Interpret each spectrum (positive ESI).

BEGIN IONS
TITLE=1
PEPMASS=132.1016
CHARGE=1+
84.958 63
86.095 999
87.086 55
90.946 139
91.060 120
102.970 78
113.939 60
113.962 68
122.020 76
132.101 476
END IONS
Ion C6H14NO2+, likely [M+H]+ of C6H13NO2; structure open. Estimated probability 0.99. RT 26 s.
Structure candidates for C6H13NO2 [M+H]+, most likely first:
- Isoleucine, CCC(C)C(N)C(=O)O: 0.14
- Leucine, CC(C)CC(N)C(=O)O: 0.06
- not listed: 0.80
Peaks:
- m/z 132.101 precursor
- m/z 86.095 C5H12N+ (loss of CH2O2)

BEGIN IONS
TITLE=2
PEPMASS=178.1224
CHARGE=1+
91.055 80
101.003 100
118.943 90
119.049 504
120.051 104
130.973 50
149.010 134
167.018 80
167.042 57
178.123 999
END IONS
Ion formula C11H16NO+; adduct and structure open. Estimated probability 1.00. RT 98 s.
Structure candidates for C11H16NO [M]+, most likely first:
- trimethyl(phenacyl)azanium, C[N+](C)(C)CC(=O)c1ccccc1: 0.16
- trimethyl-(4-methylbenzoyl)azanium, Cc1ccc(C(=O)[N+](C)(C)C)cc1: 0.10
- (2-formylphenyl)methyl-trimethylazanium, C[N+](C)(C)Cc1ccccc1C=O: 0.09
- [(E)-2-(4-hydroxyphenyl)ethenyl]-trimethylazanium, C[N+](C)(C)C=Cc1ccc(O)cc1: 0.04
- not listed: 0.61
Peaks:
- m/z 178.123 precursor
- m/z 119.049 C8H7O+ (loss of C3H9N)
- m/z 91.055 C7H7+ (loss of C4H9NO)

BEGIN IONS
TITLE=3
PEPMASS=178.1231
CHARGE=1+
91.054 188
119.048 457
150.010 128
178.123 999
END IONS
Ion formula C11H16NO+; adduct and structure open. Estimated probability 0.90. RT 175 s.
Peaks:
- m/z 178.123 precursor
- m/z 119.048 C8H7O+ (loss of C3H9N)
- m/z 91.054 C7H7+ (loss of C4H9NO)

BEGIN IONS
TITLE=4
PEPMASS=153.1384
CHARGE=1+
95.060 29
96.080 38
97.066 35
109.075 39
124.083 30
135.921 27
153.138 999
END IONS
Ion formula C9H17N2+; adduct and structure open. Estimated probability 1.00. RT 865 s.
Peaks:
- m/z 153.138 precursor
- m/z 109.075 C6H9N2+ (loss of C3H8)
- m/z 96.080 C6H10N+ (loss of C3H7N)
- m/z 95.060 C5H7N2+ (loss of C4H10)

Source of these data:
MS platform: maXis
Sample metadata: run type: pooled QC
Project: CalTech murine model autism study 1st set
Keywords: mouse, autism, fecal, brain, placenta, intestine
